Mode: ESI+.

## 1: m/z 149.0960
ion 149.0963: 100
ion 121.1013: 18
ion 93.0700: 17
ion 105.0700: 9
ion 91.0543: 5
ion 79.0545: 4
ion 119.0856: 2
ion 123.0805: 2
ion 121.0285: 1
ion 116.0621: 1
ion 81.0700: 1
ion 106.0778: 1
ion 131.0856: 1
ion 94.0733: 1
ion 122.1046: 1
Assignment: Composition C10H13O+; not identified further. Retention 298 s.
Annotated peaks: m/z 79.0545 C6H7+ (loss of C4H6O) | m/z 91.0543 C7H7+ (loss of C3H6O) | m/z 93.0700 C7H9+ (loss of C3H4O) | m/z 105.0700 C8H9+ (loss of C2H4O) | m/z 119.0856 C9H11+ (loss of CH2O) | m/z 121.1013 C9H13+ (loss of CO) | m/z 123.0805 C8H11O+ (loss of C2H2) | m/z 149.0963 C10H13O+ precursor

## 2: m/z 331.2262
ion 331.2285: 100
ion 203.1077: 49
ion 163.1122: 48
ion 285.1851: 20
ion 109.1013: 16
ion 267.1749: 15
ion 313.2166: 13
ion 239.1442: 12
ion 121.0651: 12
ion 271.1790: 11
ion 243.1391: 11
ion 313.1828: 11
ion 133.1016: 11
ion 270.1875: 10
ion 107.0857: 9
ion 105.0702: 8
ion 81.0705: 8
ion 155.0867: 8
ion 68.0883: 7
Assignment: Composition C21H31O3+; not identified further. Retention 298 s.
Annotated peaks: m/z 81.0705 C6H9+ | m/z 105.0702 C8H9+ | m/z 107.0857 C8H11+ | m/z 109.1013 C8H13+ | m/z 121.0651 C8H9O+ | m/z 133.1016 C10H13+ | m/z 163.1122 C11H15O+ | m/z 203.1077 C13H15O2+ | m/z 243.1391 C16H19O2+ (loss of C5H12O) | m/z 267.1749 C19H23O+ (loss of C2H8O2) | m/z 285.1851 C19H25O2+ (loss of C2H6O) | m/z 313.2166 C21H29O2+ (loss of H2O) | m/z 331.2285 C21H31O3+ precursor

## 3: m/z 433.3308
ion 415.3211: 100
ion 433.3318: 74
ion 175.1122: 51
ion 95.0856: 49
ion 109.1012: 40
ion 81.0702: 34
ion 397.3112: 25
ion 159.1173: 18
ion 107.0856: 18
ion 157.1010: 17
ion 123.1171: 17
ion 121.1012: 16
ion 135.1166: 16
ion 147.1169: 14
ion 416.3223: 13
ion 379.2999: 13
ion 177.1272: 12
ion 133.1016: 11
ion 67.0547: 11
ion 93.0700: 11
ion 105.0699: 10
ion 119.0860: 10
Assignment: Composition C27H45O4+; not identified further. Likely class: Steroids and steroid derivatives. Retention 298 s.
Annotated peaks: m/z 67.0547 C5H7+ | m/z 81.0702 C6H9+ | m/z 93.0700 C7H9+ | m/z 95.0856 C7H11+ | m/z 105.0699 C8H9+ | m/z 107.0856 C8H11+ | m/z 109.1012 C8H13+ | m/z 119.0860 C9H11+ | m/z 121.1012 C9H13+ | m/z 123.1171 C9H15+ | m/z 133.1016 C10H13+ | m/z 135.1166 C10H15+ | m/z 147.1169 C11H15+ | m/z 157.1010 C12H13+ | m/z 159.1173 C12H15+ | m/z 175.1122 C12H15O+ | m/z 177.1272 C12H17O+ | m/z 379.2999 C27H39O+ (loss of 3 H2O) | m/z 397.3112 C27H41O2+ (loss of 2 H2O) | m/z 415.3211 C27H43O3+ (loss of H2O) | m/z 433.3318 C27H45O4+ precursor

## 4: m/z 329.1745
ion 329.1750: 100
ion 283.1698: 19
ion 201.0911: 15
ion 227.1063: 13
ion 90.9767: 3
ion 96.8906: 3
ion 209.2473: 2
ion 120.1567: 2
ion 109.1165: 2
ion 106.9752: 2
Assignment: Likely formula C20H24O4 ([M+H]+, ion C20H25O4+). Retention 300 s.
Candidates for C20H24O4 [M+H]+, with the chance of each: CC1OC(=O)c2cc3c(cc21)CCC1C(C)(C(=O)O)CCCC31C: 19% | Cc1c2c(cc3c1CCC1C(C)(C(=O)O)CCCC31C)OC(=O)C2 (in silico): 5% | CC1(C(=O)O)CCCC2(C)C3=C(CCC12)C(=O)c1occc1CC3: 4% | not listed: 72%
Annotated peaks: m/z 201.0911 C13H13O2+ | m/z 227.1063 C15H15O2+ | m/z 283.1698 C19H23O2+ (loss of CH2O2) | m/z 329.1750 C20H25O4+ precursor

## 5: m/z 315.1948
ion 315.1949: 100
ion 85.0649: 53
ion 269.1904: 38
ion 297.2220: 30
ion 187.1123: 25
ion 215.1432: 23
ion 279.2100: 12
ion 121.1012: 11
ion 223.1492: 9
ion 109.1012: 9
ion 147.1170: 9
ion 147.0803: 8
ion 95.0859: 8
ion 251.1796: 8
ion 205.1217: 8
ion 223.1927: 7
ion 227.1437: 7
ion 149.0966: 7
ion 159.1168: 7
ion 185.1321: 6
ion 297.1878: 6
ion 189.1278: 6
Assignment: Composition C20H27O3+; not identified further. Retention 300 s.
Candidates, with the chance of each: CC(C)c1ccc2c(c1)C(=O)CC1C(C)(C(=O)O)CCCC21C as [M+H]+: 12% | CC(C)(O)c1ccc2c(c1)C(O)CC1C(C)(C(=O)O)CCCC21C as [M+H-H2O]+: 9% | 12-Oxograndiflorenic acid, C=C1CC23CCC4C(C)(C(=O)O)CCCC4(C)C2=CC(=O)C1C3 as [M+H]+: 5% | CC(C)c1ccc2c(c1)C(OO)CC1C(C)(C(=O)O)CCCC21C as [M+H-H2O]+: 4% | not listed: 70%
Annotated peaks: m/z 85.0649 C5H9O+ | m/z 95.0859 C7H11+ | m/z 109.1012 C8H13+ | m/z 121.1012 C9H13+ | m/z 147.0803 C10H11O+ | m/z 147.1170 C11H15+ | m/z 149.0966 C10H13O+ | m/z 159.1168 C12H15+ | m/z 185.1321 C14H17+ | m/z 187.1123 C13H15O+ | m/z 189.1278 C13H17O+ | m/z 205.1217 C13H17O2+ | m/z 215.1432 C15H19O+ | m/z 223.1492 C17H19+ (loss of C3H8O3) | m/z 227.1437 C16H19O+ (loss of C4H8O2) | m/z 251.1796 C19H23+ (loss of CH2O2 + H2O) | m/z 269.1904 C19H25O+ (loss of CH2O2) | m/z 315.1949 C20H27O3+ precursor

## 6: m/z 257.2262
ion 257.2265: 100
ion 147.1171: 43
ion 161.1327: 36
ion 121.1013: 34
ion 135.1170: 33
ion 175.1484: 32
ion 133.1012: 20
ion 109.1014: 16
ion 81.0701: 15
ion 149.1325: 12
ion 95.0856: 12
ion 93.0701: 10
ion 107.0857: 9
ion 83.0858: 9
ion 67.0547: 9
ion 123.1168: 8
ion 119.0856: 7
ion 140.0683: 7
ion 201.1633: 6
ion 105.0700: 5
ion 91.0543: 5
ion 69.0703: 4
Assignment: Composition C19H29+; not identified further. Retention 304 s.
Annotated peaks: m/z 67.0547 C5H7+ | m/z 69.0703 C5H9+ | m/z 81.0701 C6H9+ | m/z 83.0858 C6H11+ | m/z 91.0543 C7H7+ | m/z 93.0701 C7H9+ | m/z 95.0856 C7H11+ | m/z 105.0700 C8H9+ | m/z 107.0857 C8H11+ | m/z 109.1014 C8H13+ | m/z 119.0856 C9H11+ | m/z 121.1013 C9H13+ | m/z 123.1168 C9H15+ | m/z 133.1012 C10H13+ | m/z 135.1170 C10H15+ | m/z 147.1171 C11H15+ | m/z 149.1325 C11H17+ | m/z 161.1327 C12H17+ (loss of C7H12) | m/z 175.1484 C13H19+ (loss of C6H10) | m/z 201.1633 C15H21+ (loss of C4H8) | m/z 257.2265 C19H29+ precursor

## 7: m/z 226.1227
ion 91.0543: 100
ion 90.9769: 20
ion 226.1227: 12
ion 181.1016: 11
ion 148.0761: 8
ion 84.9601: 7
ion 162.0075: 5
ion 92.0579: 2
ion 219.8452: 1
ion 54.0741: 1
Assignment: Composition C15H16NO+; not identified further. Retention 304 s.
Annotated peaks: m/z 91.0543 C7H7+ | m/z 148.0761 C9H10NO+ (loss of C6H6) | m/z 181.1016 C14H13+ (loss of CH3NO) | m/z 226.1227 C15H16NO+ precursor

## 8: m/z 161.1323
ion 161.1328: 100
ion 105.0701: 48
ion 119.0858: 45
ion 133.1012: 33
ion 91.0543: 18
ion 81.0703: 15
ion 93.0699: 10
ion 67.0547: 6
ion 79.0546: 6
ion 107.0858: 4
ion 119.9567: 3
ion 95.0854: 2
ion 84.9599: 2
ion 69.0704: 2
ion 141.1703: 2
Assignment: Composition C12H17+; not identified further. Retention 305 s.
Annotated peaks: m/z 67.0547 C5H7+ (loss of C7H10) | m/z 69.0704 C5H9+ (loss of C7H8) | m/z 79.0546 C6H7+ (loss of C6H10) | m/z 81.0703 C6H9+ (loss of C6H8) | m/z 91.0543 C7H7+ (loss of C5H10) | m/z 93.0699 C7H9+ (loss of C5H8) | m/z 95.0854 C7H11+ (loss of C5H6) | m/z 105.0701 C8H9+ (loss of C4H8) | m/z 107.0858 C8H11+ (loss of C4H6) | m/z 119.0858 C9H11+ (loss of C3H6) | m/z 133.1012 C10H13+ (loss of C2H4) | m/z 161.1328 C12H17+ precursor

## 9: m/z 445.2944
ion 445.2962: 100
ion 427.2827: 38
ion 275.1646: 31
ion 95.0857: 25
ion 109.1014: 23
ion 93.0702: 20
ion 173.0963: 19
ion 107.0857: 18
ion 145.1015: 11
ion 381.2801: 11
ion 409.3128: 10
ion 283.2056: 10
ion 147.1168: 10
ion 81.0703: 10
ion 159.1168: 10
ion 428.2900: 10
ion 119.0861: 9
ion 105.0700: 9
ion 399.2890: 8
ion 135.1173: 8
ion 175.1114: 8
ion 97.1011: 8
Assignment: Composition C27H41O5+; not identified further. Retention 305 s.
Annotated peaks: m/z 81.0703 C6H9+ | m/z 93.0702 C7H9+ | m/z 95.0857 C7H11+ | m/z 97.1011 C7H13+ | m/z 105.0700 C8H9+ | m/z 107.0857 C8H11+ | m/z 109.1014 C8H13+ | m/z 119.0861 C9H11+ | m/z 135.1173 C10H15+ | m/z 145.1015 C11H13+ | m/z 147.1168 C11H15+ | m/z 159.1168 C12H15+ | m/z 173.0963 C12H13O+ | m/z 175.1114 C12H15O+ | m/z 275.1646 C17H23O3+ | m/z 283.2056 C20H27O+ | m/z 381.2801 C26H37O2+ (loss of CH2O2 + H2O) | m/z 399.2890 C26H39O3+ (loss of CH2O2) | m/z 427.2827 C27H39O4+ (loss of H2O) | m/z 445.2962 C27H41O5+ precursor

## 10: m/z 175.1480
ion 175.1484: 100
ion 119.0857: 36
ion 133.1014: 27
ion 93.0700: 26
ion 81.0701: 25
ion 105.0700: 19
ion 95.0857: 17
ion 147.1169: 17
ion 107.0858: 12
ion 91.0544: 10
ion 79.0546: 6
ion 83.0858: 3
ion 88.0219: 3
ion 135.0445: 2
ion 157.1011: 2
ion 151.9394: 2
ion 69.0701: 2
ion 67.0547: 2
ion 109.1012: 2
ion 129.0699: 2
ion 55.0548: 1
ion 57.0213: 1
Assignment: Composition C13H19+; not identified further. Retention 306 s.
Annotated peaks: m/z 55.0548 C4H7+ | m/z 67.0547 C5H7+ | m/z 69.0701 C5H9+ | m/z 79.0546 C6H7+ (loss of C7H12) | m/z 81.0701 C6H9+ (loss of C7H10) | m/z 83.0858 C6H11+ (loss of C7H8) | m/z 91.0544 C7H7+ (loss of C6H12) | m/z 93.0700 C7H9+ (loss of C6H10) | m/z 95.0857 C7H11+ (loss of C6H8) | m/z 105.0700 C8H9+ (loss of C5H10) | m/z 107.0858 C8H11+ (loss of C5H8) | m/z 109.1012 C8H13+ (loss of C5H6) | m/z 119.0857 C9H11+ (loss of C4H8) | m/z 133.1014 C10H13+ (loss of C3H6) | m/z 147.1169 C11H15+ (loss of C2H4) | m/z 175.1484 C13H19+ precursor

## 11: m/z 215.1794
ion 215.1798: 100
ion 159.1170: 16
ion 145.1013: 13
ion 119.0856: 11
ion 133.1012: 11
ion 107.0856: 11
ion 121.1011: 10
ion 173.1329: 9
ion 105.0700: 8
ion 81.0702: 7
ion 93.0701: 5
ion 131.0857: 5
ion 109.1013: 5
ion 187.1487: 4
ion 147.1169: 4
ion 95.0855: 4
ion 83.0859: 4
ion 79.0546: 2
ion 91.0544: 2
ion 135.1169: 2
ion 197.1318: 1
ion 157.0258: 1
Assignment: Composition C16H23+; not identified further. Retention 306 s.
Annotated peaks: m/z 79.0546 C6H7+ | m/z 81.0702 C6H9+ | m/z 83.0859 C6H11+ | m/z 91.0544 C7H7+ | m/z 93.0701 C7H9+ | m/z 95.0855 C7H11+ | m/z 105.0700 C8H9+ | m/z 107.0856 C8H11+ | m/z 109.1013 C8H13+ | m/z 119.0856 C9H11+ (loss of C7H12) | m/z 121.1011 C9H13+ (loss of C7H10) | m/z 131.0857 C10H11+ (loss of C6H12) | m/z 133.1012 C10H13+ (loss of C6H10) | m/z 135.1169 C10H15+ (loss of C6H8) | m/z 145.1013 C11H13+ (loss of C5H10) | m/z 147.1169 C11H15+ (loss of C5H8) | m/z 159.1170 C12H15+ (loss of C4H8) | m/z 173.1329 C13H17+ (loss of C3H6) | m/z 187.1487 C14H19+ (loss of C2H4) | m/z 215.1798 C16H23+ precursor

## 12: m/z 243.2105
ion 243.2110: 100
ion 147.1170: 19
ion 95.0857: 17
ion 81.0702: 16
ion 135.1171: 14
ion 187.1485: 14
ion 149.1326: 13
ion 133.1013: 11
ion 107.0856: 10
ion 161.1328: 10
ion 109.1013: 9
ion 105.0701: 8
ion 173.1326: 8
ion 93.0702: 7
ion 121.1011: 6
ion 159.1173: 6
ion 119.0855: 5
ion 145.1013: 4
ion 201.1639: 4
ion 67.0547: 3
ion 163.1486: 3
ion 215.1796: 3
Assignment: Composition C18H27+; not identified further. Retention 306 s.
Annotated peaks: m/z 67.0547 C5H7+ | m/z 81.0702 C6H9+ | m/z 93.0702 C7H9+ | m/z 95.0857 C7H11+ | m/z 105.0701 C8H9+ | m/z 107.0856 C8H11+ | m/z 109.1013 C8H13+ | m/z 119.0855 C9H11+ | m/z 121.1011 C9H13+ | m/z 133.1013 C10H13+ | m/z 135.1171 C10H15+ | m/z 145.1013 C11H13+ (loss of C7H14) | m/z 147.1170 C11H15+ (loss of C7H12) | m/z 149.1326 C11H17+ (loss of C7H10) | m/z 159.1173 C12H15+ (loss of C6H12) | m/z 161.1328 C12H17+ (loss of C6H10) | m/z 163.1486 C12H19+ (loss of C6H8) | m/z 173.1326 C13H17+ (loss of C5H10) | m/z 187.1485 C14H19+ (loss of C4H8) | m/z 201.1639 C15H21+ (loss of C3H6) | m/z 215.1796 C16H23+ (loss of C2H4) | m/z 243.2110 C18H27+ precursor

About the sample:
Organism or sample type: Rattus norvegicus
Instrument: Q Exactive
Preparation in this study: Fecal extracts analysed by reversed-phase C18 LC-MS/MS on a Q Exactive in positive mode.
Setting: normal light-dark cycle
Treatment: control diet
Material: feces
Title: ONR Primary - Rat - fecal
Accession: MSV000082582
